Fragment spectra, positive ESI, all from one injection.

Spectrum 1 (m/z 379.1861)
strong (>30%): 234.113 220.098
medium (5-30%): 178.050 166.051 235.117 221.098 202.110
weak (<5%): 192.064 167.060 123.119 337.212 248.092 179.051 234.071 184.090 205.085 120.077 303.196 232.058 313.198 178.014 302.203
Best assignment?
Unknown. RT = 3.6 min

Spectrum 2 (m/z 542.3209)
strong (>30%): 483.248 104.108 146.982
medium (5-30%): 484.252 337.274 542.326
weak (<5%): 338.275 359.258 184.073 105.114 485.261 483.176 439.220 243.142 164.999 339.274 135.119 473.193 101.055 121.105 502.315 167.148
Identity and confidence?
Ion C26H50NNaO7P+, likely [M+Na]+ of C26H50NO7P; structure open. (p = 0.98). RT = 5.8 min

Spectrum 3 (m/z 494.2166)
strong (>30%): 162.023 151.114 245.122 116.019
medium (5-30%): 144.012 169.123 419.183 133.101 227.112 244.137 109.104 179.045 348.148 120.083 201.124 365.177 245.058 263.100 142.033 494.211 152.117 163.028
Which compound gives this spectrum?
Ion C20H36N3O9S+, likely [M+H]+ of C20H35N3O9S; structure open. (p = 0.91). RT = 2.9 min.
Structure candidates for C20H35N3O9S [M+H]+, most likely first: NC(CCC(=O)NC(CSC(CCCCCCCO)CC(=O)O)C(=O)NCC(=O)O)C(=O)O (in silico) (18%); something else (82%)

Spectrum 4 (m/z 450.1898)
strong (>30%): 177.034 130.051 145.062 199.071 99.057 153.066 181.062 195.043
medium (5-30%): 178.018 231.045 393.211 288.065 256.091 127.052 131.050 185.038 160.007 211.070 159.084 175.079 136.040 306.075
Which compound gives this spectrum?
Ion C18H32N3O8S+, likely [M+H]+ of C18H31N3O8S; structure open. Likely class: Carboxylic acids and derivatives. (p = 0.99). RT = 2.9 min

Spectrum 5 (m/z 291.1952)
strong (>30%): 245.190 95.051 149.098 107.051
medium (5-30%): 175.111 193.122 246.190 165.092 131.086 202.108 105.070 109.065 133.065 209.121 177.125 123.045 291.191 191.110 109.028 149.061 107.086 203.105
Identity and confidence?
Ion formula C18H27O3+; adduct and structure open. (p = 0.99). RT = 5.5 min

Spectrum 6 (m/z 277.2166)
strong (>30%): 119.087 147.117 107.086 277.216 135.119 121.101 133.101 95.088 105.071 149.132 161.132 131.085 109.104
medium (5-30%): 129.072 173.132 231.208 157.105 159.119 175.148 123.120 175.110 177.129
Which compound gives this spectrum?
Ion formula C18H29O2+; adduct and structure open. (p = 1.00). RT = 6.1 min

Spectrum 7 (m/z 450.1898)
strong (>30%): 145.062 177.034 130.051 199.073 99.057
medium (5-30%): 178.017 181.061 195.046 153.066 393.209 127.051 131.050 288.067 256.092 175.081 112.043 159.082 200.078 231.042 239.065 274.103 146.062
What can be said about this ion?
Ion C18H32N3O8S+, likely [M+H]+ of C18H31N3O8S; structure open. Likely class: Carboxylic acids and derivatives. (p = 0.99). RT = 2.8 min

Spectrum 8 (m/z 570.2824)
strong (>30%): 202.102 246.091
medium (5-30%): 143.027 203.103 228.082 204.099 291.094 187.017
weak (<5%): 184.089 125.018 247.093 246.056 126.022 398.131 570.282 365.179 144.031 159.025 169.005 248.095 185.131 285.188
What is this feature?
Unassigned. RT = 3.8 min

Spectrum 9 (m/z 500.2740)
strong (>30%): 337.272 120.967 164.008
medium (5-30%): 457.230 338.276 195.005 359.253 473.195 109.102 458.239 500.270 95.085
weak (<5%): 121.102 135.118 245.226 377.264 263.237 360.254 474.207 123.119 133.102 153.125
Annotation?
Lipid LPE 18:2 (C23H44NO7P, [M+Na]+); chains and positions are not fixed. (p = 0.90). RT = 5.7 min

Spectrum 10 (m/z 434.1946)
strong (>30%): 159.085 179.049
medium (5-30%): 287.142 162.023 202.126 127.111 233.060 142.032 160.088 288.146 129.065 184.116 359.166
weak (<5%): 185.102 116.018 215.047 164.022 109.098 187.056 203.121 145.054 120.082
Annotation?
Ion C18H32N3O7S+, likely [M+H]+ of C18H31N3O7S; structure open. Likely class: Carboxylic acids and derivatives. (p = 0.94). RT = 3.4 min.
Structure candidates for C18H31N3O7S [M+H]+, most likely first: CCCCCC(=O)CCSCC(NC(=O)CCC(N)C(=O)O)C(=O)NCC(=O)O (in silico) (21%); something else (79%)

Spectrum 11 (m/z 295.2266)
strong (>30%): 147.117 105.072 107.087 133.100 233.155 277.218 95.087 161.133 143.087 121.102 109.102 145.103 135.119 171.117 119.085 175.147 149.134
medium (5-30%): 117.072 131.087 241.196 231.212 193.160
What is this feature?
Ion formula C18H31O3+; adduct and structure open. (p = 1.00). RT = 6.1 min

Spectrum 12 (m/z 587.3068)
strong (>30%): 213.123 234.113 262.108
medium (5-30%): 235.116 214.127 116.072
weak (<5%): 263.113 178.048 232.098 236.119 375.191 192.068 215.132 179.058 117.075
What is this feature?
Ion formula C30H43N4O8+; adduct and structure open. Another ion of the same compound would help confirm this. (p = 0.95). RT = 4.0 min

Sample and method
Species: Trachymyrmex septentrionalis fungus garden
Instrument: maXis
Material: fungus garden
Method: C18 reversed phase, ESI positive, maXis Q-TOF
Extract: dichloromethane:methanol 2:1
Dataset: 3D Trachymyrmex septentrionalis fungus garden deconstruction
